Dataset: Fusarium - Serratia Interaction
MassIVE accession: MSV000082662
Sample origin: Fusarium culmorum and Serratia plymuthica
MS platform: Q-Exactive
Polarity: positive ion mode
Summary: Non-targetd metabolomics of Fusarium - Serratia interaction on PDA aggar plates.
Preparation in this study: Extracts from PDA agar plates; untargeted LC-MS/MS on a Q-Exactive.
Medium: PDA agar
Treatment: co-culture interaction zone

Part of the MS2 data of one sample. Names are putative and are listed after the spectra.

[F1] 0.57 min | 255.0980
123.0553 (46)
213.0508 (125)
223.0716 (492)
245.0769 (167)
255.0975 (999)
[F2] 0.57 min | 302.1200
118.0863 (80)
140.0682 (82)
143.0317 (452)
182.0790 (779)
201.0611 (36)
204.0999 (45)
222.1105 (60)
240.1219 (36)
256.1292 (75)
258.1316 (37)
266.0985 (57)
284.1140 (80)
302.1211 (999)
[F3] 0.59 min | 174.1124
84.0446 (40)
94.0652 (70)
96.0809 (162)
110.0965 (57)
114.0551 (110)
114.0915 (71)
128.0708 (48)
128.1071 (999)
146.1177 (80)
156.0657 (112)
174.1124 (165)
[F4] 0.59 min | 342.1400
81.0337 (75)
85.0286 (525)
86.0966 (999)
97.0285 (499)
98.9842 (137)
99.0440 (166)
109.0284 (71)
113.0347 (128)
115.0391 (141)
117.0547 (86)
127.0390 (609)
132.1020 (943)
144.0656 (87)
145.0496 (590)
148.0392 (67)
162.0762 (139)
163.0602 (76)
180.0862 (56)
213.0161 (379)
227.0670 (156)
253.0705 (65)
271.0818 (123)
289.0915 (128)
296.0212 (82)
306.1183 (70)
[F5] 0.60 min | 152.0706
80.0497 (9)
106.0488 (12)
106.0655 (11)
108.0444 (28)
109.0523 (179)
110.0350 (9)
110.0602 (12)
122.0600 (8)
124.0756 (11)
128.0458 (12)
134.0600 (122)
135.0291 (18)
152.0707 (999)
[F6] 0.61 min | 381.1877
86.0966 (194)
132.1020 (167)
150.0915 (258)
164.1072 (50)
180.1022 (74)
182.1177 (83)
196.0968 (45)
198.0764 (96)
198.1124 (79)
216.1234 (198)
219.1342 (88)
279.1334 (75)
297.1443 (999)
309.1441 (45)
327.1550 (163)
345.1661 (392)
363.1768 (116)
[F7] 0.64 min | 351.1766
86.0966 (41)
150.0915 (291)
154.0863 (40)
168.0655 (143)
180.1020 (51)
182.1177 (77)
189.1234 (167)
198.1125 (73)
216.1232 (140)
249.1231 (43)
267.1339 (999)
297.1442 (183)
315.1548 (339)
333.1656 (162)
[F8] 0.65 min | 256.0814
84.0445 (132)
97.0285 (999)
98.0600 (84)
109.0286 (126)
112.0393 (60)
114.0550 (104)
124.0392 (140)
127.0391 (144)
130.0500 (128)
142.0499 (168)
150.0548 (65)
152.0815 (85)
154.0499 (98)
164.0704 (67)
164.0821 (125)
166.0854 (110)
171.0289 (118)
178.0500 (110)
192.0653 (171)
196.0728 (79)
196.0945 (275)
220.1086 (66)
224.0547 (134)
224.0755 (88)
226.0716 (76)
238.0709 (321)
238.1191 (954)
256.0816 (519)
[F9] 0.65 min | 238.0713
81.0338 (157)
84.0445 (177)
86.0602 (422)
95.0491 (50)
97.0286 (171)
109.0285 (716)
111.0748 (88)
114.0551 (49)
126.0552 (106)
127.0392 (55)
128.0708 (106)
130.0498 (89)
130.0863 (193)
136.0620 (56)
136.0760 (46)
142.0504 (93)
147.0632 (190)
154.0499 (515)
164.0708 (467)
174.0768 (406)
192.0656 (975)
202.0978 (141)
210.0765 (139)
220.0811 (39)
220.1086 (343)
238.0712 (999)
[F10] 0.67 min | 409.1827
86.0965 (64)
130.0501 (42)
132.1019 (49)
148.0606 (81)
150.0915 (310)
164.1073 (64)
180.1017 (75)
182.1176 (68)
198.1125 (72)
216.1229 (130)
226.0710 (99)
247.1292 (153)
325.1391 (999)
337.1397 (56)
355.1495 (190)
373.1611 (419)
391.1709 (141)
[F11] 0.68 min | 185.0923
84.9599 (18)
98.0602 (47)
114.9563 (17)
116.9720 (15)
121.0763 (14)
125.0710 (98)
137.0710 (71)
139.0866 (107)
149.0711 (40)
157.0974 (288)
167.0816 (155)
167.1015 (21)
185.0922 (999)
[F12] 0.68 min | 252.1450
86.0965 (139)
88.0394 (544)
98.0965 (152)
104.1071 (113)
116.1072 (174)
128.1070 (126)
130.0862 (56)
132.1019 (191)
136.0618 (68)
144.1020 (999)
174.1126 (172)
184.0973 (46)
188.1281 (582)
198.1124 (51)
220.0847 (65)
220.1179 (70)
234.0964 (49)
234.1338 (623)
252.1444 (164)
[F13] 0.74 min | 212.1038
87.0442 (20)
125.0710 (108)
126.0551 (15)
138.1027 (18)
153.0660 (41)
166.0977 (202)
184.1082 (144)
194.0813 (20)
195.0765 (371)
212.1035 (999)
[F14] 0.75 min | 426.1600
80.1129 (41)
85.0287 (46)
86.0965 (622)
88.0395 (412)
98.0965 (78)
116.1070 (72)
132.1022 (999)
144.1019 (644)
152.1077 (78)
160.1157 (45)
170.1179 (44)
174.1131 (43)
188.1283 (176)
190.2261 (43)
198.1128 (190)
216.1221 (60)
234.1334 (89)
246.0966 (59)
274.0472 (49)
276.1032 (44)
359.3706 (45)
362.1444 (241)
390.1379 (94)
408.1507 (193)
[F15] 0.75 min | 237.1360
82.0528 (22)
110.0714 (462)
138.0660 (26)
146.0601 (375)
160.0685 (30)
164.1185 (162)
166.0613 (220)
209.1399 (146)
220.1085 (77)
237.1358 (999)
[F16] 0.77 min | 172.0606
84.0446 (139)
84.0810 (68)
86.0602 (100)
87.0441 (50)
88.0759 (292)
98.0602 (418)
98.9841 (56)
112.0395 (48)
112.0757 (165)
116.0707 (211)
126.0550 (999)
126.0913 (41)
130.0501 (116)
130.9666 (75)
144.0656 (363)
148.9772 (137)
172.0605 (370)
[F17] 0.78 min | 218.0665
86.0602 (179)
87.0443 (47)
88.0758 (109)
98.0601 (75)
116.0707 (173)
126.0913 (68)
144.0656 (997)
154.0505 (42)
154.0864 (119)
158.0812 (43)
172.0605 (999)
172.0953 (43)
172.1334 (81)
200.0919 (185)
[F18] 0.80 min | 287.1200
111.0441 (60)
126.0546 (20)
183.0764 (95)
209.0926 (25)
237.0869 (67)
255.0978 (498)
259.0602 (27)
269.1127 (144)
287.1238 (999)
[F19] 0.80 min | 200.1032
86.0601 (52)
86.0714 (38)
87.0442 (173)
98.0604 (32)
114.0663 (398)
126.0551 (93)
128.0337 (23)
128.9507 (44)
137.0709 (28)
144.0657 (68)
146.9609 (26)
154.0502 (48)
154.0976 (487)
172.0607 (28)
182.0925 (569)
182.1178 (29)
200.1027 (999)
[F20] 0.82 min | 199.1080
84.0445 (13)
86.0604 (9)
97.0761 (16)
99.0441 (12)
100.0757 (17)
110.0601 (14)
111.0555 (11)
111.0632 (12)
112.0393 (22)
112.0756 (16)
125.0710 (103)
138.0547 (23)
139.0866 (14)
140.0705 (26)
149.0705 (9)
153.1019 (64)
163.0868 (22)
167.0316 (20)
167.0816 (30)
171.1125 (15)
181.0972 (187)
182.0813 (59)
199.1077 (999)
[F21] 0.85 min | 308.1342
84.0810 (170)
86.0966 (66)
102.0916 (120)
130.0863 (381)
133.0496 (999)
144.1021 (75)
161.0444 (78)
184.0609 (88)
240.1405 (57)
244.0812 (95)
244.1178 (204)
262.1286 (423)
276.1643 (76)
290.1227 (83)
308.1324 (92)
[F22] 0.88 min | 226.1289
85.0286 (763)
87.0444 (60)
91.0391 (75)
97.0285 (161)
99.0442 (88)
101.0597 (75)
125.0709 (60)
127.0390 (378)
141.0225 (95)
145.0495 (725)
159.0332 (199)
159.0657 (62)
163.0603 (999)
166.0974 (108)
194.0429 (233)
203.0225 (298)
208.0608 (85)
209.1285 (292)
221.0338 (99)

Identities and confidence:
F1 (255.0980): Ion formula C11H15N2O5+; adduct and structure open.
F2 (302.1200): C11H21NNaO7+; most likely C11H21NO7 as [M+Na]+. No structure assigned.
Candidates for C11H21NO7 [M+Na]+, with the chance of each: CC(C)C(NC(C=O)C(O)C(O)C(O)CO)C(=O)O 13% | N-(1-deoxy-fructopyranos-1-yl)-valine betaine, CC(C)C(NCC1(O)OCC(O)C(O)C1O)C(=O)O 5% | other 82%
F3 (174.1124): Ion formula C8H16NO3+; adduct and structure open.
F4 (342.1400): Ion formula C12H24NO10+; adduct and structure open.
F5 (152.0706): Ion formula C8H10NO2+; adduct and structure open.
F6 (381.1877): C15H29N2O9+; most likely C15H28N2O9 as [M+H]+. No structure assigned.
F7 (351.1766): C14H27N2O8+; most likely C14H26N2O8 as [M+H]+. No structure assigned.
F8 (256.0814): Ion formula C11H14NO6+; adduct and structure open.
F9 (238.0713): Ion formula C11H12NO5+; adduct and structure open.
F10 (409.1827): C16H29N2O10+; most likely C16H28N2O10 as [M+H]+. No structure assigned.
Candidates for C16H28N2O10 [M+H]+, with the chance of each: N-(1-deoxyfructos-1-yl)-valyl-glutamate, CC(C)C(NCC1(O)OCC(O)C(O)C1O)C(=O)NC(CCC(=O)O)C(=O)O 11% | N-(1-deoxyfructos-1-yl)-isoleucyl-aspartate, CCC(C)C(NCC1(O)OCC(O)C(O)C1O)C(=O)NC(CC(=O)O)C(=O)O 3% | CC(C)C(NCC(=O)C(O)C(O)C(O)CO)C(=O)NC(CCC(=O)O)C(=O)O (in silico) 3% | other 83%
F11 (185.0923): Ion formula C8H13N2O3+; adduct and structure open.
F12 (252.1450): C10H22NO6+; most likely C10H21NO6 as [M+H]+. No structure assigned.
F13 (212.1038): C9H14N3O3+; most likely C9H13N3O3 as [M+H]+. No structure assigned. Class: Carboxylic acids and derivatives.
F14 (426.1600): Formula only (level 4): ion C16H28NO12+; adduct uncertain.
F15 (237.1360): Ion formula C11H17N4O2+; adduct and structure open. Class: Carboxylic acids and derivatives.
F16 (172.0606): Ion formula C7H10NO4+; adduct and structure open. Possibly an in-source product of F17.
F17 (218.0665): C8H12NO6+; most likely C8H11NO6 as [M+H]+. No structure assigned.
F18 (287.1200): No annotation.
F19 (200.1032): C8H14N3O3+; most likely C8H13N3O3 as [M+H]+. No structure assigned.
Candidates for C8H13N3O3 [M+H]+, with the chance of each: 4-(2-imino-3-methyl-5-oxoimidazolidin-1-yl)butanoic acid, CN1CC(=O)N(CCCC(=O)O)C1=N 41% | CN1CC(=O)NC1=NCCCC(=O)O (in silico) 5% | other 54%
F20 (199.1080): Ion formula C9H15N2O3+; adduct and structure open.
F21 (308.1342): C12H22NO8+; most likely C12H21NO8 as [M+H]+. No structure assigned.
F22 (226.1289): C8H20NO6+; most likely C8H16O6 as [M+NH4]+. No structure assigned. Class: Organooxygen compounds.
Candidates for C8H16O6 [M+NH4]+, with the chance of each: Eleutheroside C, CCOC1OC(CO)C(O)C(O)C1O 35% | other 65%
